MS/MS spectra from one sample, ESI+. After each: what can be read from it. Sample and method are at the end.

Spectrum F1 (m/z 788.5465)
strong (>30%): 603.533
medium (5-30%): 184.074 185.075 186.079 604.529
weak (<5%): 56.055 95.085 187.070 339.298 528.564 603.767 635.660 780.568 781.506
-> phosphatidylserine; PS 36:2; C42H78NO10P; [M+H]+. Observed at 5.2 min.
Peak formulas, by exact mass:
- 603.533 C39H71O4+ (C3H8NO6P lost)
- 604.529 C38H70NO4+ (C4H9O6P lost)

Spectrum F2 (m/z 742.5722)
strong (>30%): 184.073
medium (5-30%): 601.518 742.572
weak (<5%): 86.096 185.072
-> [M+H]+ of PC O-34:3, C42H80NO7P (rule-based lipid annotation). Observed at 5.4 min.
Peak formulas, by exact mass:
- 184.073 C5H15NO4P+
- 601.518 C39H69O4+ (C3H12NO3P lost)
- 742.572 C42H81NO7P+ precursor

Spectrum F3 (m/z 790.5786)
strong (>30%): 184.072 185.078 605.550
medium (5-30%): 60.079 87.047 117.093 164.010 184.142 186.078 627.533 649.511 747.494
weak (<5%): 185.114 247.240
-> [M+H]+ of PC O-38:7, C46H80NO7P (rule-based lipid annotation). Observed at 5.9 min.
Peak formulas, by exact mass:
- 164.010 C4H7NO4P+
- 184.072 C5H15NO4P+
- 247.240 C18H31+
- 627.533 C41H71O4+ (C5H10NO3P lost)

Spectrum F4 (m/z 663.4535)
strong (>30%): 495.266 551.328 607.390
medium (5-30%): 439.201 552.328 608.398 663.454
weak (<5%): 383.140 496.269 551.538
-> Level 2: Tris(2,4-di-tert-butylphenyl)phosphate | C42H63O4P | [M+H]+ | c1cc(OP(=O)(Oc2ccc(C(C)(C)C)cc2C(C)(C)C)Oc2ccc(C(C)(C)C)cc2C(C)(C)C)c(C(C)(C)C)cc1C(C)(C)C. Observed at 6.0 min.
Peak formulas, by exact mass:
- 383.140 C22H24O4P+
- 439.201 C26H32O4P+
- 495.266 C30H40O4P+ (C12H24 lost)
- 551.328 C34H48O4P+ (C8H16 lost)
- 607.390 C38H56O4P+ (C4H8 lost)
- 663.454 C42H64O4P+ precursor

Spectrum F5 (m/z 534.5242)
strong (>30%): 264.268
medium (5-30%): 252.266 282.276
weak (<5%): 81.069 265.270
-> Head-group and chain ions give ceramide: Cer 18:1;O2/17:0, C35H69NO3, [M+H-H2O]+. Observed at 6.1 min.
Peak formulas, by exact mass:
- 264.268 C18H34N+

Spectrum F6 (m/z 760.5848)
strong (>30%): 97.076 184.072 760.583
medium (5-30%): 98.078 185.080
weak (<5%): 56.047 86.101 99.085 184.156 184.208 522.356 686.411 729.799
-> [M+H]+ of PC 34:1, C42H82NO8P (rule-based lipid annotation). Observed at 6.1 min.
Peak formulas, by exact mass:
- 184.072 C5H15NO4P+
- 185.080 C9H13O4+
- 760.583 C42H83NO8P+ precursor

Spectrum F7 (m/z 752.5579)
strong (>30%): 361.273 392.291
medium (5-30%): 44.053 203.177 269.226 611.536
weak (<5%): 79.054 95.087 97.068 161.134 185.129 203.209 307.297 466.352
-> Lipid PE O-38:5 (C43H78NO7P, [M+H]+); chains and positions are not fixed. Observed at 6.2 min.
Peak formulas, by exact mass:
- 269.226 C20H29+
- 307.297 C21H39O+
- 361.273 C23H37O3+
- 611.536 C41H71O3+ (C2H8NO4P lost)

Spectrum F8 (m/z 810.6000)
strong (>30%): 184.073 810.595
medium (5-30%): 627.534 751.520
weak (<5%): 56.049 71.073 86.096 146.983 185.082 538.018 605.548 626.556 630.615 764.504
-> Ion formula C44H86NNaO8P+; adduct and structure open. Observed at 6.4 min.
Peak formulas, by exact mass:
- 86.096 C5H12N+
- 146.983 C4H4O4P+
- 627.534 C41H71O4+ (C3H15NNaO4P lost)
- 751.520 C41H77NaO8P+ (C3H9N lost)
- 810.595 C44H86NNaO8P+ precursor

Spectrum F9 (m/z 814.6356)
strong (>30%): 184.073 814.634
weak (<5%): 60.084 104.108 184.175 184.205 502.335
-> Level 3: PC 38:2 | C46H88NO8P | [M+H]+. Only the total of carbons and double bonds is known. Observed at 6.5 min.
Peak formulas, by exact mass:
- 184.073 C5H15NO4P+
- 814.634 C46H89NO8P+ precursor

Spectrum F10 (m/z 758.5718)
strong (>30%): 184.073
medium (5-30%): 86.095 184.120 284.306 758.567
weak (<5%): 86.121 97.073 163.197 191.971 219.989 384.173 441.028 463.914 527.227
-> Level 3: PC 34:2 | C42H80NO8P | [M+H]+. Observed at 6.7 min.
Peak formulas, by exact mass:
- 184.073 C5H15NO4P+
- 758.567 C42H81NO8P+ precursor

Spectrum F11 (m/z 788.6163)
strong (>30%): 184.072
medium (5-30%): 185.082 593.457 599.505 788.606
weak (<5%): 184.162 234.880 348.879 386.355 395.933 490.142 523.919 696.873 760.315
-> [M+H]+ of PC 36:1, C44H86NO8P (rule-based lipid annotation). Observed at 6.7 min.
Peak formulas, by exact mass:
- 184.072 C5H15NO4P+
- 788.606 C44H87NO8P+ precursor

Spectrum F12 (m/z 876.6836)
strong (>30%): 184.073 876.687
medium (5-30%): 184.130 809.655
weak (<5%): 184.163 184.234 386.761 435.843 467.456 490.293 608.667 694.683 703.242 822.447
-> [M+H]+ of PC O-44:6, C52H94NO7P (rule-based lipid annotation). Observed at 7.0 min.
Peak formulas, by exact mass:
- 184.073 C5H15NO4P+
- 608.667 C41H86NO+
- 694.683 C48H88NO+ (C4H7O6P lost)
- 876.687 C52H95NO7P+ precursor

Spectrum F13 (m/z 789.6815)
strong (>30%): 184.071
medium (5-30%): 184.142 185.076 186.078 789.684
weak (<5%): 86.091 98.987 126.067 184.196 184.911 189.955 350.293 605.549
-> [M+H]+ of SM 40:0;O2, C45H93N2O6P (rule-based lipid annotation). Observed at 7.2 min.

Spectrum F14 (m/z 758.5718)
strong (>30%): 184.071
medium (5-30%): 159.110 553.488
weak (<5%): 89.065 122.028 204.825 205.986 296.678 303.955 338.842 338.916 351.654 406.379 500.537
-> Fragments are those of a phosphatidylcholine. Mass fits PC 34:2, C42H80NO8P, as [M+H]+. Observed at 7.2 min.

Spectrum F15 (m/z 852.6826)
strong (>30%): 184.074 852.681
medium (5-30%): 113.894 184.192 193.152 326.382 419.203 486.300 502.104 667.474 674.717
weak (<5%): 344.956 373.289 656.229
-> [M+H]+ of PC O-42:4, C50H94NO7P (rule-based lipid annotation). Observed at 7.4 min.
Peak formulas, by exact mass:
- 373.289 C28H37+
- 674.717 C46H92NO+ (C4H3O6P lost)
- 852.681 C50H95NO7P+ precursor

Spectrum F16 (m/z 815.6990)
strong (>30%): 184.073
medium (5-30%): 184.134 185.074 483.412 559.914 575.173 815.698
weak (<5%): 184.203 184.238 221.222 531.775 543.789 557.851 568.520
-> Fragments are those of a sphingomyelin. Mass fits SM 42:1;O2, C47H95N2O6P, as [M+H]+. Observed at 7.5 min.
Peak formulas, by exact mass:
- 184.073 C5H15NO4P+
- 815.698 C47H96N2O6P+ precursor

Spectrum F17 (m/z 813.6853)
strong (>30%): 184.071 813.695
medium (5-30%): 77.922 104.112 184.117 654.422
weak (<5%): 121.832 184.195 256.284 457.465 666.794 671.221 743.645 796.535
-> Level 3: SM 42:2;O2 | C47H93N2O6P | [M+H]+. Observed at 7.5 min.

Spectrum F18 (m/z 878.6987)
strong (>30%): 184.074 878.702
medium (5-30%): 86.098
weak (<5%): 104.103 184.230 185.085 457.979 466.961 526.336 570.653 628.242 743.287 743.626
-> Lipid: PC O-44:5 (C52H96NO7P, [M+H]+). Observed at 7.5 min.

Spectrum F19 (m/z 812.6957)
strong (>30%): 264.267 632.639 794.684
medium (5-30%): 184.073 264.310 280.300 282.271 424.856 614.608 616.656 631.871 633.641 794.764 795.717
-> Lipid: HexCer 18:1;O2/24:0 (C48H93NO8, [M+H]+). Observed at 7.8 min.
Peak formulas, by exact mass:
- 264.267 C18H34N+
- 280.300 C19H38N+
- 614.608 C38H80NO4+ (C10H14O4 lost)
- 794.684 C48H92NO7+ (H2O lost)

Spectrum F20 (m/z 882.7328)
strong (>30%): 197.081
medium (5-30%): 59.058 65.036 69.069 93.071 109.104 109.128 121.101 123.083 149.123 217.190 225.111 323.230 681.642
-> C59H96NO4+; most likely C59H92O4 as [M+NH4]+. No structure assigned. Likely class: Prenol lipids. Observed at 9.1 min.
Peak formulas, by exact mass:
- 69.069 C5H9+
- 121.101 C9H13+
- 197.081 C10H13O4+
- 225.111 C12H17O4+
Chance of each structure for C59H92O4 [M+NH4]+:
- 0.46 Ubiquinol, COc1c(O)c(C)c(CC=C(C)CCC=C(C)CCC=C(C)CCC=C(C)CCC=C(C)CCC=C(C)CCC=C(C)CCC=C(C)CCC=C(C)CCC=C(C)C)c(O)c1OC
- 0.54 not listed

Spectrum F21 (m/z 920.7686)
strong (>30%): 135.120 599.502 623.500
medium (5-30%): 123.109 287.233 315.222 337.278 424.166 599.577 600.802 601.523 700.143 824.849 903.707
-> triacylglycerol; TG 56:8; C59H98O6; [M+NH4]+. Observed at 9.8 min.
Peak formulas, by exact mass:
- 599.502 C39H67O4+
- 623.500 C41H67O4+

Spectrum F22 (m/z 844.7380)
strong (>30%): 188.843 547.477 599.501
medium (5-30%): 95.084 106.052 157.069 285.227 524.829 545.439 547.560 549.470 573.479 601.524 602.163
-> Ion formula C53H98NO6+; adduct and structure open. Observed at 9.8 min.
Peak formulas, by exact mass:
- 545.439 C34H59NO4+•
- 599.501 C39H67O4+

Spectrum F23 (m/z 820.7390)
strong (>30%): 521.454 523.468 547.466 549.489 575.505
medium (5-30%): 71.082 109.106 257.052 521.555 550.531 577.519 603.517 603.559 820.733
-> Level 3: TG 48:2 | C51H94O6 | [M+NH4]+. Observed at 10.2 min.
Peak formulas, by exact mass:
- 521.454 C33H61O4+
- 523.468 C33H63O4+
- 577.519 C37H69O4+
- 603.517 C38H69NO4+•
- 820.733 C51H98NO6+ precursor

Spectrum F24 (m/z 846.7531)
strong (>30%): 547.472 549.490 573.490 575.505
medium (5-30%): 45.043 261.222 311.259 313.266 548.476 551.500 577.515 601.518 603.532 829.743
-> Level 3: TG 50:3 | C53H96O6 | [M+NH4]+. Observed at 10.3 min.
Peak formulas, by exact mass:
- 547.472 C35H63O4+
- 551.500 C35H67O4+
- 577.515 C37H69O4+
- 601.518 C39H69O4+
- 603.532 C39H71O4+

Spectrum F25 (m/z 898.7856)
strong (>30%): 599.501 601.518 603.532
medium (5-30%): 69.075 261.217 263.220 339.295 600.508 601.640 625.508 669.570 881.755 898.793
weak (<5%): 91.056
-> [M+NH4]+ of TG 54:5, C57H100O6 (rule-based lipid annotation). Observed at 10.4 min.
Peak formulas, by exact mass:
- 263.220 C14H31O4+
- 599.501 C39H67O4+
- 601.518 C39H69O4+
- 603.532 C39H71O4+
- 881.755 C57H101O6+ (NH3 lost)

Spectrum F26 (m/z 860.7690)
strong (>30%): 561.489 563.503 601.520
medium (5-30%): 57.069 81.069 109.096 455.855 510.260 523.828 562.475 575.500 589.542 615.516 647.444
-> Ion formula C54H102NO6+; adduct and structure open. Observed at 10.4 min.
Peak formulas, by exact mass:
- 57.069 C4H9+
- 81.069 C6H9+
- 563.503 C36H67O4+
- 575.500 C37H67O4+
- 589.542 C38H71NO3+•

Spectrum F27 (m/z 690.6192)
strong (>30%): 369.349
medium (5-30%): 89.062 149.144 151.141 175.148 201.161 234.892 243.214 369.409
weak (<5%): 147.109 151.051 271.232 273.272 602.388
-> Lipid: CE 20:4 (C47H76O2, [M+NH4]+). Observed at 10.4 min.
Peak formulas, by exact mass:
- 175.148 C13H19+
- 369.349 C27H45+
- 369.409 C25H53O+

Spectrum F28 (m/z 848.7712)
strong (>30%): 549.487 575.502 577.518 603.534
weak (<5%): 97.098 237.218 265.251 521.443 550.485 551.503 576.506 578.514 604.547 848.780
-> triacylglycerol; TG 50:2; C53H98O6; [M+NH4]+. Observed at 10.6 min.
Peak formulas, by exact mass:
- 549.487 C35H65O4+
- 551.503 C35H67O4+
- 575.502 C37H67O4+
- 577.518 C37H69O4+
- 603.534 C39H71O4+

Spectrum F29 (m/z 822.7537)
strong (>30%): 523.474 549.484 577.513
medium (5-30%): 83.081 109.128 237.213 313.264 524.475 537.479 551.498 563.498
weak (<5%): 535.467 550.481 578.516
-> Level 3: TG 48:1 | C51H96O6 | [M+NH4]+. Observed at 10.6 min.
Peak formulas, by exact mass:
- 535.467 C34H63O4+
- 549.484 C35H65O4+
- 550.481 C34H64NO4+
- 551.498 C35H67O4+

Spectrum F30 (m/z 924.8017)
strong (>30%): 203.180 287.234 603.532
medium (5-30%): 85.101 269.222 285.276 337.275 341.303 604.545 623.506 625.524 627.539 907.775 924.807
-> C59H106NO6+; most likely C59H102O6 as [M+NH4]+. No structure assigned. Likely class: Glycerolipids. Observed at 10.6 min.
Peak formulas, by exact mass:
- 85.101 C6H13+
- 287.234 C20H31O+
- 337.275 C24H35N+•
- 341.303 C21H41O3+
- 603.532 C39H71O4+
- 604.545 C42H70NO+
- 623.506 C37H69NO6+•
- 907.775 C59H103O6+ (NH3 lost)
- 924.807 C59H106NO6+ precursor

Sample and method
Preparation in this study: Urine frozen at -80 C; analysed by Q-TOF LC-MS/MS in positive mode; pooled group samples injected at two volumes.
Study design: Urine metabolomics of patients with minimal change disease and focal segmental glomerulosclerosis compared with healthy controls, to understand glomerular disease pathophysiology. These runs are pooled urine samples per group acquired for MS/MS in positive mode.
Run details: method: Q-TOF LC-MS/MS positive mode; run type: pooled QC
Study: Metabolomics Workbench ST000329 - GNPS - Minimal change disease and focal segmental sclerosis in urine
Tags: Metabolomics Workbench, ST000329, Metabolomics
